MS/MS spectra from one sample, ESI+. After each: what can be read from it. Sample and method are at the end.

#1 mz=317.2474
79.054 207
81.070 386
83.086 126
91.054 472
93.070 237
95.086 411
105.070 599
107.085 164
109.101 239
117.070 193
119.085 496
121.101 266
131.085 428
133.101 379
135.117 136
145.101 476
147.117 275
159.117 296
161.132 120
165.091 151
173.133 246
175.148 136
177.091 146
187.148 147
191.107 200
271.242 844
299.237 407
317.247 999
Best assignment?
The ion is C21H33O2+. Confidence 1.00. Retention 8.9 min.
Fragment ions: 79.054 = C6H7+; 81.070 = C6H9+; 83.086 = C6H11+; 91.054 = C7H7+; 93.070 = C7H9+; 95.086 = C7H11+; 105.070 = C8H9+; 107.085 = C8H11+; 109.101 = C8H13+; 117.070 = C9H9+; 119.085 = C9H11+ (loss of C12H22O2); 131.085 = C10H11+ (loss of C11H22O2); 145.101 = C11H13+ (loss of C10H20O2); 147.117 = C11H15+ (loss of C10H18O2); 159.117 = C12H15+ (loss of C9H18O2); 161.132 = C12H17+ (loss of C9H16O2); 165.091 = C10H13O2+ (loss of C11H20); 173.133 = C13H17+ (loss of C8H16O2); 175.148 = C13H19+ (loss of C8H14O2); 177.091 = C11H13O2+ (loss of C10H20); 187.148 = C14H19+ (loss of C7H14O2); 191.107 = C12H15O2+ (loss of C9H18); 271.242 = C20H31+ (loss of CH2O2); 299.237 = C21H31O+ (loss of H2O); 317.247 = C21H33O2+ (precursor)

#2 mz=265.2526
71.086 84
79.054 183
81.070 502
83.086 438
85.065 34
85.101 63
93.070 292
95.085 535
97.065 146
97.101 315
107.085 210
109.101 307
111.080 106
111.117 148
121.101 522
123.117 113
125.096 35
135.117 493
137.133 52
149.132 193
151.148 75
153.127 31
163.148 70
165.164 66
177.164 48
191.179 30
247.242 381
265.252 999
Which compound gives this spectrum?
The ion is C18H33O+. Likely class: Fatty Acyls. Confidence 1.00. Retention 8.9 min.
Fragment ions: 71.086 = C5H11+ (loss of C13H22O); 79.054 = C6H7+ (loss of C12H26O); 81.070 = C6H9+ (loss of C12H24O); 83.086 = C6H11+ (loss of C12H22O); 85.065 = C5H9O+ (loss of C13H24); 85.101 = C6H13+ (loss of C12H20O); 93.070 = C7H9+ (loss of C11H24O); 95.085 = C7H11+ (loss of C11H22O); 97.065 = C6H9O+ (loss of C12H24); 97.101 = C7H13+ (loss of C11H20O); 107.085 = C8H11+ (loss of C10H22O); 109.101 = C8H13+ (loss of C10H20O); 111.080 = C7H11O+ (loss of C11H22); 111.117 = C8H15+ (loss of C10H18O); 125.096 = C8H13O+ (loss of C10H20); 137.133 = C10H17+ (loss of C8H16O); 149.132 = C11H17+ (loss of C7H16O); 151.148 = C11H19+ (loss of C7H14O); 153.127 = C10H17O+ (loss of C8H16); 163.148 = C12H19+ (loss of C6H14O); 165.164 = C12H21+ (loss of C6H12O); 177.164 = C13H21+ (loss of C5H12O); 191.179 = C14H23+ (loss of C4H10O); 247.242 = C18H31+ (loss of H2O); 265.252 = C18H33O+ (precursor)

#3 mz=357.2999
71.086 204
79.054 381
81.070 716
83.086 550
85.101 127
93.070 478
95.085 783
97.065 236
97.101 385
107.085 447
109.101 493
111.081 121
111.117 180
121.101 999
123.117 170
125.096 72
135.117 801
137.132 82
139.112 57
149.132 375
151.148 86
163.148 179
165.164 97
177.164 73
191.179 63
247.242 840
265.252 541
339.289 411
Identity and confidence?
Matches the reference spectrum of MG 18:1: C21H40O4, ion [M+H]+. Retention 8.9 min.
Fragment ions: 79.054 = C6H7+; 81.070 = C6H9+; 83.086 = C6H11+; 85.101 = C6H13+; 93.070 = C7H9+; 95.085 = C7H11+; 97.065 = C6H9O+; 97.101 = C7H13+; 107.085 = C8H11+; 109.101 = C8H13+; 111.081 = C7H11O+; 111.117 = C8H15+; 125.096 = C8H13O+; 137.132 = C10H17+; 139.112 = C9H15O+; 149.132 = C11H17+; 151.148 = C11H19+; 163.148 = C12H19+ (loss of C9H22O4); 165.164 = C12H21+ (loss of C9H20O4); 191.179 = C14H23+ (loss of C7H18O4); 247.242 = C18H31+ (loss of C3H10O4); 265.252 = C18H33O+ (loss of C3H8O3); 339.289 = C21H39O3+ (loss of H2O)

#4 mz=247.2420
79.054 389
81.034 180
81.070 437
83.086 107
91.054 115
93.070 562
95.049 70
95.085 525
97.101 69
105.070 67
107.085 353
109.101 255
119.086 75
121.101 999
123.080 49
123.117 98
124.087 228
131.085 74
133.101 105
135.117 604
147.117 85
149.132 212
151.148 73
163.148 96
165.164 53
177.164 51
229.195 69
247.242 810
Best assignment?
The ion is C18H31+. Confidence 1.00. Co-elutes with scan 2, which gives this ion as a fragment: possibly formed in the source. Retention 8.9 min.
Fragment ions: 79.054 = C6H7+ (loss of C12H24); 81.070 = C6H9+ (loss of C12H22); 83.086 = C6H11+ (loss of C12H20); 91.054 = C7H7+ (loss of C11H24); 93.070 = C7H9+ (loss of C11H22); 95.085 = C7H11+ (loss of C11H20); 97.101 = C7H13+ (loss of C11H18); 105.070 = C8H9+ (loss of C10H22); 107.085 = C8H11+ (loss of C10H20); 109.101 = C8H13+ (loss of C10H18); 119.086 = C9H11+ (loss of C9H20); 147.117 = C11H15+ (loss of C7H16); 149.132 = C11H17+ (loss of C7H14); 151.148 = C11H19+ (loss of C7H12); 163.148 = C12H19+ (loss of C6H12); 165.164 = C12H21+ (loss of C6H10); 177.164 = C13H21+ (loss of C5H10); 247.242 = C18H31+ (precursor)

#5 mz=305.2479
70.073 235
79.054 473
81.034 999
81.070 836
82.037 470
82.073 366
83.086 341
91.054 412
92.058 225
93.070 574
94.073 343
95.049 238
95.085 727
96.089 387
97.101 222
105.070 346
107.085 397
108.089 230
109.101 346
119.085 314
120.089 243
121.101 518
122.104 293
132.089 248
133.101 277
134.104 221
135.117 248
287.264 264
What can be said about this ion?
The ion is C20H33O2+. Confidence 0.99. Retention 8.9 min.
Fragment ions: 79.054 = C6H7+; 81.034 = C5H5O+; 81.070 = C6H9+; 83.086 = C6H11+; 91.054 = C7H7+; 93.070 = C7H9+; 95.049 = C6H7O+; 95.085 = C7H11+; 97.101 = C7H13+; 105.070 = C8H9+; 107.085 = C8H11+ (loss of C12H22O2); 109.101 = C8H13+ (loss of C12H20O2); 119.085 = C9H11+ (loss of C11H22O2)

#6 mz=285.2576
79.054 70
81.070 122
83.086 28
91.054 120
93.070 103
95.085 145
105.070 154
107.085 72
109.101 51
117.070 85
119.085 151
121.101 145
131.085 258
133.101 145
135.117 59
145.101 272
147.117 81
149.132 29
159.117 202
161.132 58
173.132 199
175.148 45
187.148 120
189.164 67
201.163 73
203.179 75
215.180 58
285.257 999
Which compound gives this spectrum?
The ion is C21H33+. Confidence 1.00. Retention 9.0 min.
Fragment ions: 79.054 = C6H7+; 81.070 = C6H9+; 83.086 = C6H11+; 91.054 = C7H7+ (loss of C14H26); 93.070 = C7H9+ (loss of C14H24); 95.085 = C7H11+ (loss of C14H22); 105.070 = C8H9+ (loss of C13H24); 107.085 = C8H11+ (loss of C13H22); 109.101 = C8H13+ (loss of C13H20); 117.070 = C9H9+ (loss of C12H24); 119.085 = C9H11+ (loss of C12H22); 131.085 = C10H11+ (loss of C11H22); 145.101 = C11H13+ (loss of C10H20); 147.117 = C11H15+ (loss of C10H18); 149.132 = C11H17+ (loss of C10H16); 159.117 = C12H15+ (loss of C9H18); 161.132 = C12H17+ (loss of C9H16); 173.132 = C13H17+ (loss of C8H16); 175.148 = C13H19+ (loss of C8H14); 187.148 = C14H19+ (loss of C7H14); 189.164 = C14H21+ (loss of C7H12); 201.163 = C15H21+ (loss of C6H12); 203.179 = C15H23+ (loss of C6H10); 215.180 = C16H23+ (loss of C5H10); 285.257 = C21H33+ (precursor)

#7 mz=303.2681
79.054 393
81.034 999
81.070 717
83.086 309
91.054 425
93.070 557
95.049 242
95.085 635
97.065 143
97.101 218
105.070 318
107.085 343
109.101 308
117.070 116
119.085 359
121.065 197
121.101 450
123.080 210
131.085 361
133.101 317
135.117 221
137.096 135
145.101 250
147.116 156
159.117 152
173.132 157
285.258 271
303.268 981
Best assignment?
The ion is C21H35O+. Confidence 1.00. Retention 9.0 min.
Fragment ions: 79.054 = C6H7+; 81.034 = C5H5O+; 81.070 = C6H9+; 83.086 = C6H11+; 91.054 = C7H7+; 93.070 = C7H9+; 95.049 = C6H7O+; 95.085 = C7H11+; 97.065 = C6H9O+; 97.101 = C7H13+; 105.070 = C8H9+ (loss of C13H26O); 107.085 = C8H11+ (loss of C13H24O); 109.101 = C8H13+ (loss of C13H22O); 117.070 = C9H9+ (loss of C12H26O); 119.085 = C9H11+ (loss of C12H24O); 121.065 = C8H9O+ (loss of C13H26); 123.080 = C8H11O+ (loss of C13H24); 131.085 = C10H11+ (loss of C11H24O); 137.096 = C9H13O+ (loss of C12H22); 145.101 = C11H13+ (loss of C10H22O); 147.116 = C11H15+ (loss of C10H20O); 159.117 = C12H15+ (loss of C9H20O); 173.132 = C13H17+ (loss of C8H18O); 285.258 = C21H33+ (loss of H2O); 303.268 = C21H35O+ (precursor)

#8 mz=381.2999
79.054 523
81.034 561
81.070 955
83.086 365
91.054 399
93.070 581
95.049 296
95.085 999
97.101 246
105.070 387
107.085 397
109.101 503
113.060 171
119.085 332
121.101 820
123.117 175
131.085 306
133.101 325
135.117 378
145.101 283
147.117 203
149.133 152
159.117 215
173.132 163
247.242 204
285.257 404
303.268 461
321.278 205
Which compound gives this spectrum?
Ion C23H41O4+, likely [M+H]+ of C23H40O4; structure open. Confidence 0.75. Retention 9.0 min.
Fragment ions: 79.054 = C6H7+; 81.034 = C5H5O+; 81.070 = C6H9+; 83.086 = C6H11+; 91.054 = C7H7+; 93.070 = C7H9+; 95.049 = C6H7O+; 95.085 = C7H11+; 97.101 = C7H13+; 105.070 = C8H9+; 107.085 = C8H11+; 109.101 = C8H13+; 113.060 = C6H9O2+; 119.085 = C9H11+; 131.085 = C10H11+; 145.101 = C11H13+; 147.117 = C11H15+; 149.133 = C11H17+; 159.117 = C12H15+; 173.132 = C13H17+; 247.242 = C18H31+ (loss of C5H10O4); 285.257 = C21H33+ (loss of C2H8O4); 303.268 = C21H35O+ (loss of C2H6O3); 321.278 = C21H37O2+ (loss of C2H4O2)

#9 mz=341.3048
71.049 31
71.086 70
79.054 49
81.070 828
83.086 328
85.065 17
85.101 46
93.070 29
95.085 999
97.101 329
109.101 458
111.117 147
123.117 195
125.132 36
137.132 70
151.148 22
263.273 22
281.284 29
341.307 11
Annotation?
The ion is C21H41O3+. Confidence 0.99. Retention 9.1 min.
Fragment ions: 71.086 = C5H11+; 79.054 = C6H7+; 81.070 = C6H9+; 83.086 = C6H11+; 85.101 = C6H13+; 95.085 = C7H11+; 97.101 = C7H13+; 109.101 = C8H13+; 111.117 = C8H15+; 137.132 = C10H17+; 341.307 = C21H41O3+ (precursor)

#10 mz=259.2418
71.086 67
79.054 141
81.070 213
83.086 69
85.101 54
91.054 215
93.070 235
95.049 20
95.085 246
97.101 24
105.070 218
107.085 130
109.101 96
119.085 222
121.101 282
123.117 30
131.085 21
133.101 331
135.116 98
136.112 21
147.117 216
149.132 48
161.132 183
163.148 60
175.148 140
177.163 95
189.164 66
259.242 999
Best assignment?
The ion is C19H31+. Confidence 1.00. Retention 9.1 min.
Fragment ions: 71.086 = C5H11+ (loss of C14H20); 79.054 = C6H7+ (loss of C13H24); 81.070 = C6H9+ (loss of C13H22); 83.086 = C6H11+ (loss of C13H20); 85.101 = C6H13+ (loss of C13H18); 91.054 = C7H7+ (loss of C12H24); 93.070 = C7H9+ (loss of C12H22); 95.085 = C7H11+ (loss of C12H20); 97.101 = C7H13+ (loss of C12H18); 105.070 = C8H9+ (loss of C11H22); 107.085 = C8H11+ (loss of C11H20); 109.101 = C8H13+ (loss of C11H18); 119.085 = C9H11+ (loss of C10H20); 131.085 = C10H11+ (loss of C9H20); 147.117 = C11H15+ (loss of C8H16); 149.132 = C11H17+ (loss of C8H14); 161.132 = C12H17+ (loss of C7H14); 163.148 = C12H19+ (loss of C7H12); 175.148 = C13H19+ (loss of C6H12); 177.163 = C13H21+ (loss of C6H10); 189.164 = C14H21+ (loss of C5H10); 259.242 = C19H31+ (precursor)

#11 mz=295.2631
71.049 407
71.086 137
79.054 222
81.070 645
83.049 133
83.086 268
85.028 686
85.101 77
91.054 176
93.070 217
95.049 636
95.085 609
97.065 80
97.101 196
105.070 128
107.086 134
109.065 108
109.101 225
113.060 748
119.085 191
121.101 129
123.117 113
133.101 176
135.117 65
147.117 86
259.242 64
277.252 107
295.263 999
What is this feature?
The ion is C19H35O2+. Confidence 1.00. Retention 9.1 min.
Fragment ions: 71.049 = C4H7O+; 71.086 = C5H11+; 79.054 = C6H7+; 81.070 = C6H9+; 83.049 = C5H7O+; 83.086 = C6H11+; 85.028 = C4H5O2+; 85.101 = C6H13+; 91.054 = C7H7+; 93.070 = C7H9+; 95.049 = C6H7O+; 95.085 = C7H11+; 97.065 = C6H9O+ (loss of C13H26O); 97.101 = C7H13+ (loss of C12H22O2); 105.070 = C8H9+ (loss of C11H26O2); 107.086 = C8H11+ (loss of C11H24O2); 109.065 = C7H9O+ (loss of C12H26O); 109.101 = C8H13+ (loss of C11H22O2); 113.060 = C6H9O2+ (loss of C13H26); 119.085 = C9H11+ (loss of C10H24O2); 147.117 = C11H15+ (loss of C8H20O2); 259.242 = C19H31+ (loss of 2 H2O); 277.252 = C19H33O+ (loss of H2O); 295.263 = C19H35O2+ (precursor)

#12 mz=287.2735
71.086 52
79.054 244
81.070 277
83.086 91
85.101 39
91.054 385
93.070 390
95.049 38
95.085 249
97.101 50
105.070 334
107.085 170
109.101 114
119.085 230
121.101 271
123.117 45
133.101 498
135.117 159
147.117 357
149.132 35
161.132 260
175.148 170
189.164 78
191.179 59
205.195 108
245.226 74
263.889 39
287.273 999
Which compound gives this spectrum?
The ion is C21H35+. Confidence 0.99. Retention 9.2 min.
Fragment ions: 71.086 = C5H11+; 79.054 = C6H7+; 81.070 = C6H9+; 83.086 = C6H11+; 85.101 = C6H13+; 91.054 = C7H7+ (loss of C14H28); 93.070 = C7H9+ (loss of C14H26); 95.085 = C7H11+ (loss of C14H24); 97.101 = C7H13+ (loss of C14H22); 105.070 = C8H9+ (loss of C13H26); 107.085 = C8H11+ (loss of C13H24); 109.101 = C8H13+ (loss of C13H22); 119.085 = C9H11+ (loss of C12H24); 147.117 = C11H15+ (loss of C10H20); 149.132 = C11H17+ (loss of C10H18); 161.132 = C12H17+ (loss of C9H18); 175.148 = C13H19+ (loss of C8H16); 189.164 = C14H21+ (loss of C7H14); 191.179 = C14H23+ (loss of C7H12); 205.195 = C15H25+ (loss of C6H10); 245.226 = C18H29+ (loss of C3H6); 287.273 = C21H35+ (precursor)

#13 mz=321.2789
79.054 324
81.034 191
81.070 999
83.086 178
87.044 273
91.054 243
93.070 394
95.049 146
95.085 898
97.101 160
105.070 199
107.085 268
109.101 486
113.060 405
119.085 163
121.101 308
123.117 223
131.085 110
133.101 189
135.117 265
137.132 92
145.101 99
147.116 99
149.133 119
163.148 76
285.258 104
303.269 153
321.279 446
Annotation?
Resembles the [M+H]+ spectrum of FA 20:2 (m/z 309.2788); the precursor differs by +C. (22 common, 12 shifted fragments) Formula C21H36O2, [M+H]+. The formula is firmer than the structure. Retention 9.2 min.
Fragment ions: 79.054 = C6H7+; 81.070 = C6H9+; 83.086 = C6H11+; 91.054 = C7H7+; 93.070 = C7H9+; 95.049 = C6H7O+; 95.085 = C7H11+; 97.101 = C7H13+; 105.070 = C8H9+; 107.085 = C8H11+; 109.101 = C8H13+; 119.085 = C9H11+; 131.085 = C10H11+ (loss of C11H26O2); 137.132 = C10H17+ (loss of C11H20O2); 145.101 = C11H13+ (loss of C10H24O2); 147.116 = C11H15+ (loss of C10H22O2); 149.133 = C11H17+ (loss of C10H20O2); 163.148 = C12H19+ (loss of C9H18O2); 285.258 = C21H33+ (loss of 2 H2O); 303.269 = C21H35O+ (loss of H2O); 321.279 = C21H37O2+ (precursor)

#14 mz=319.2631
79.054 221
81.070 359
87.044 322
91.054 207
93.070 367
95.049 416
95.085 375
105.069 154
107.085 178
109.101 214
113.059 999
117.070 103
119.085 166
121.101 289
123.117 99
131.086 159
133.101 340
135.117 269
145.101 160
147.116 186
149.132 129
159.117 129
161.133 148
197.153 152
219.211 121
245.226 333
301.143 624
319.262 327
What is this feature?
The ion is C21H35O2+. Confidence 1.00. Retention 9.2 min.
Fragment ions: 79.054 = C6H7+; 81.070 = C6H9+; 87.044 = C4H7O2+; 91.054 = C7H7+; 93.070 = C7H9+; 95.049 = C6H7O+; 95.085 = C7H11+; 105.069 = C8H9+; 107.085 = C8H11+; 109.101 = C8H13+; 113.059 = C6H9O2+; 117.070 = C9H9+; 119.085 = C9H11+; 131.086 = C10H11+ (loss of C11H24O2); 145.101 = C11H13+ (loss of C10H22O2); 147.116 = C11H15+ (loss of C10H20O2); 149.132 = C11H17+ (loss of C10H18O2); 159.117 = C12H15+ (loss of C9H20O2); 161.133 = C12H17+ (loss of C9H18O2); 197.153 = C12H21O2+ (loss of C9H14); 219.211 = C16H27+ (loss of C5H8O2); 245.226 = C18H29+ (loss of C3H6O2); 319.262 = C21H35O2+ (precursor)

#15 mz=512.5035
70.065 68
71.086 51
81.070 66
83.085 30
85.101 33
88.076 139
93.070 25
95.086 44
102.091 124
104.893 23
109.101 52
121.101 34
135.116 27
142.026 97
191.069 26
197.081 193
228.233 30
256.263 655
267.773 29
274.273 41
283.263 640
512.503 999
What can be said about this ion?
The ion is C32H66NO3+. Confidence 0.99. Retention 9.2 min.
Fragment ions: 71.086 = C5H11+; 81.070 = C6H9+; 83.085 = C6H11+; 85.101 = C6H13+; 95.086 = C7H11+; 109.101 = C8H13+; 228.233 = C14H30NO+; 256.263 = C16H34NO+; 274.273 = C16H36NO2+; 283.263 = C18H35O2+; 512.503 = C32H66NO3+ (precursor)

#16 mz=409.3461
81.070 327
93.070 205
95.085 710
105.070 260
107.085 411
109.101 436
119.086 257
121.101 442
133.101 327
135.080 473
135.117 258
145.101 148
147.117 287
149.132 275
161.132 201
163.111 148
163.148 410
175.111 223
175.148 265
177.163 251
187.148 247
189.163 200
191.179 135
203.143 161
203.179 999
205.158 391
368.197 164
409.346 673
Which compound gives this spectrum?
The ion is C29H45O+. Likely class: Prenol lipids. Confidence 0.99. Retention 9.2 min.
Fragment ions: 81.070 = C6H9+; 93.070 = C7H9+; 95.085 = C7H11+; 105.070 = C8H9+; 107.085 = C8H11+; 109.101 = C8H13+; 119.086 = C9H11+; 135.080 = C9H11O+; 145.101 = C11H13+; 147.117 = C11H15+; 149.132 = C11H17+; 161.132 = C12H17+; 163.111 = C11H15O+; 163.148 = C12H19+; 175.111 = C12H15O+; 175.148 = C13H19+; 177.163 = C13H21+; 187.148 = C14H19+; 189.163 = C14H21+; 191.179 = C14H23+; 203.143 = C14H19O+; 203.179 = C15H23+; 205.158 = C14H21O+; 409.346 = C29H45O+ (precursor)

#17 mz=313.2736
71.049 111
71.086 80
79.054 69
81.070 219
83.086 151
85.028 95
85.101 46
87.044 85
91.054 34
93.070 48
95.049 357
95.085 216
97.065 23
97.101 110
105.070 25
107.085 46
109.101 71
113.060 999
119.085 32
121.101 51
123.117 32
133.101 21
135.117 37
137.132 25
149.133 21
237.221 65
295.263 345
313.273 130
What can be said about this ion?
The ion is C19H37O3+. Confidence 0.99. Retention 9.2 min.
Fragment ions: 71.049 = C4H7O+; 71.086 = C5H11+; 79.054 = C6H7+; 81.070 = C6H9+; 83.086 = C6H11+; 85.028 = C4H5O2+; 85.101 = C6H13+; 87.044 = C4H7O2+; 93.070 = C7H9+; 95.049 = C6H7O+; 95.085 = C7H11+; 97.101 = C7H13+; 107.085 = C8H11+; 109.101 = C8H13+; 113.060 = C6H9O2+; 237.221 = C16H29O+ (loss of C3H8O2); 295.263 = C19H35O2+ (loss of H2O); 313.273 = C19H37O3+ (precursor)

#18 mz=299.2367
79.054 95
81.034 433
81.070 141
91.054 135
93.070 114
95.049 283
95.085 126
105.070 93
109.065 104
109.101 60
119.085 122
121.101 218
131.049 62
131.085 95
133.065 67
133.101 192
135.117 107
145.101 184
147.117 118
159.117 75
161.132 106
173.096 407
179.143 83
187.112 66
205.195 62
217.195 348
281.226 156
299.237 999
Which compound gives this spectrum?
The ion is C21H31O+. Confidence 0.99. Retention 9.2 min.
Fragment ions: 79.054 = C6H7+; 81.034 = C5H5O+; 81.070 = C6H9+; 91.054 = C7H7+; 93.070 = C7H9+; 95.049 = C6H7O+; 95.085 = C7H11+; 105.070 = C8H9+ (loss of C13H22O); 109.065 = C7H9O+ (loss of C14H22); 109.101 = C8H13+ (loss of C13H18O); 119.085 = C9H11+ (loss of C12H20O); 131.049 = C9H7O+ (loss of C12H24); 131.085 = C10H11+ (loss of C11H20O); 133.065 = C9H9O+ (loss of C12H22); 145.101 = C11H13+ (loss of C10H18O); 147.117 = C11H15+ (loss of C10H16O); 159.117 = C12H15+ (loss of C9H16O); 161.132 = C12H17+ (loss of C9H14O); 173.096 = C12H13O+ (loss of C9H18); 179.143 = C12H19O+ (loss of C9H12); 187.112 = C13H15O+ (loss of C8H16); 205.195 = C15H25+ (loss of C6H6O); 217.195 = C16H25+ (loss of C5H6O); 281.226 = C21H29+ (loss of H2O); 299.237 = C21H31O+ (precursor)

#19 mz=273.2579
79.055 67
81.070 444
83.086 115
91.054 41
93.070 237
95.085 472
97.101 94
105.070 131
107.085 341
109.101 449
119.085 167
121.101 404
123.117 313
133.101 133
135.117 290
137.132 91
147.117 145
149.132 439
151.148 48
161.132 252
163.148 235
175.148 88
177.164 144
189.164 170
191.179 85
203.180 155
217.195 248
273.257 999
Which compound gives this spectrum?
The ion is C20H33+. Confidence 1.00. Retention 9.2 min.
Fragment ions: 79.055 = C6H7+ (loss of C14H26); 81.070 = C6H9+ (loss of C14H24); 83.086 = C6H11+ (loss of C14H22); 91.054 = C7H7+ (loss of C13H26); 93.070 = C7H9+ (loss of C13H24); 95.085 = C7H11+ (loss of C13H22); 97.101 = C7H13+ (loss of C13H20); 105.070 = C8H9+ (loss of C12H24); 107.085 = C8H11+ (loss of C12H22); 109.101 = C8H13+ (loss of C12H20); 119.085 = C9H11+ (loss of C11H22); 137.132 = C10H17+ (loss of C10H16); 147.117 = C11H15+ (loss of C9H18); 149.132 = C11H17+ (loss of C9H16); 151.148 = C11H19+ (loss of C9H14); 161.132 = C12H17+ (loss of C8H16); 163.148 = C12H19+ (loss of C8H14); 175.148 = C13H19+ (loss of C7H14); 177.164 = C13H21+ (loss of C7H12); 189.164 = C14H21+ (loss of C6H12); 191.179 = C14H23+ (loss of C6H10); 203.180 = C15H23+ (loss of C5H10); 217.195 = C16H25+ (loss of C4H8); 273.257 = C20H33+ (precursor)

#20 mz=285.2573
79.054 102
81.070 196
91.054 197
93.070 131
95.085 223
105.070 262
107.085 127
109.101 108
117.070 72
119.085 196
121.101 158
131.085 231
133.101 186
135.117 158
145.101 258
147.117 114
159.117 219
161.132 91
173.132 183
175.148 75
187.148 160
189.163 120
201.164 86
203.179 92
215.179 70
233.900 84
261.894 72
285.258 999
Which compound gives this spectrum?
The ion is C21H33+. Confidence 1.00. Retention 9.3 min.
Fragment ions: 79.054 = C6H7+; 81.070 = C6H9+; 91.054 = C7H7+ (loss of C14H26); 93.070 = C7H9+ (loss of C14H24); 95.085 = C7H11+ (loss of C14H22); 105.070 = C8H9+ (loss of C13H24); 107.085 = C8H11+ (loss of C13H22); 109.101 = C8H13+ (loss of C13H20); 117.070 = C9H9+ (loss of C12H24); 119.085 = C9H11+ (loss of C12H22); 131.085 = C10H11+ (loss of C11H22); 145.101 = C11H13+ (loss of C10H20); 147.117 = C11H15+ (loss of C10H18); 159.117 = C12H15+ (loss of C9H18); 161.132 = C12H17+ (loss of C9H16); 173.132 = C13H17+ (loss of C8H16); 175.148 = C13H19+ (loss of C8H14); 187.148 = C14H19+ (loss of C7H14); 189.163 = C14H21+ (loss of C7H12); 201.164 = C15H21+ (loss of C6H12); 203.179 = C15H23+ (loss of C6H10); 215.179 = C16H23+ (loss of C5H10); 285.258 = C21H33+ (precursor)

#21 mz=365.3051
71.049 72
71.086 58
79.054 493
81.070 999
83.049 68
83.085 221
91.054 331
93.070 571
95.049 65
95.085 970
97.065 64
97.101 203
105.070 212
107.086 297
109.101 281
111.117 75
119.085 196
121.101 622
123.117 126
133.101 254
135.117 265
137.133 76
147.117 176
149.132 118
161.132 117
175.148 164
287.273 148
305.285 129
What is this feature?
The ion is C23H41O3+. Confidence 1.00. Retention 9.3 min.
Fragment ions: 71.049 = C4H7O+; 71.086 = C5H11+; 79.054 = C6H7+; 81.070 = C6H9+; 83.049 = C5H7O+; 83.085 = C6H11+; 91.054 = C7H7+; 93.070 = C7H9+; 95.049 = C6H7O+; 95.085 = C7H11+; 97.065 = C6H9O+; 97.101 = C7H13+; 105.070 = C8H9+; 107.086 = C8H11+; 109.101 = C8H13+; 111.117 = C8H15+; 119.085 = C9H11+; 137.133 = C10H17+; 147.117 = C11H15+; 149.132 = C11H17+; 161.132 = C12H17+; 175.148 = C13H19+ (loss of C10H22O3); 287.273 = C21H35+ (loss of C2H6O3)

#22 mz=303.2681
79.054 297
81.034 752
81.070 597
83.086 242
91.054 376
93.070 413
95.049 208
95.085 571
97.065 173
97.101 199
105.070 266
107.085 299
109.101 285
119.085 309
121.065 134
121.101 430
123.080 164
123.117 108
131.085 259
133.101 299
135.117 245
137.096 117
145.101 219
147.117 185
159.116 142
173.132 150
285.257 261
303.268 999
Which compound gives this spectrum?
The ion is C21H35O+. Confidence 1.00. Retention 9.3 min.
Fragment ions: 79.054 = C6H7+; 81.034 = C5H5O+; 81.070 = C6H9+; 83.086 = C6H11+; 91.054 = C7H7+; 93.070 = C7H9+; 95.049 = C6H7O+; 95.085 = C7H11+; 97.065 = C6H9O+; 97.101 = C7H13+; 105.070 = C8H9+ (loss of C13H26O); 107.085 = C8H11+ (loss of C13H24O); 109.101 = C8H13+ (loss of C13H22O); 119.085 = C9H11+ (loss of C12H24O); 121.065 = C8H9O+ (loss of C13H26); 123.080 = C8H11O+ (loss of C13H24); 131.085 = C10H11+ (loss of C11H24O); 137.096 = C9H13O+ (loss of C12H22); 145.101 = C11H13+ (loss of C10H22O); 147.117 = C11H15+ (loss of C10H20O); 159.116 = C12H15+ (loss of C9H20O); 173.132 = C13H17+ (loss of C8H18O); 285.257 = C21H33+ (loss of H2O); 303.268 = C21H35O+ (precursor)
Ranked candidates for C21H34O [M+H]+: 2-[(8Z,11Z)-heptadeca-8,11-dienyl]furan, CCCCCC=CCC=CCCCCCCCc1ccco1 (0.11); not listed (0.89)

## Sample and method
Listed for the study as a whole: Homo sapiens, Solanum lycopersicum
Acquired on: Q Exactive
Sample metadata: material: mixture of extracts; group: mixture percent fecal 1_fecal 2_tomato_serum: 40_20_20_20; extract: 70/30 methanol/water, SPE; method: C18-RTshift chromatography, positive mode, Q Exactive
Dataset: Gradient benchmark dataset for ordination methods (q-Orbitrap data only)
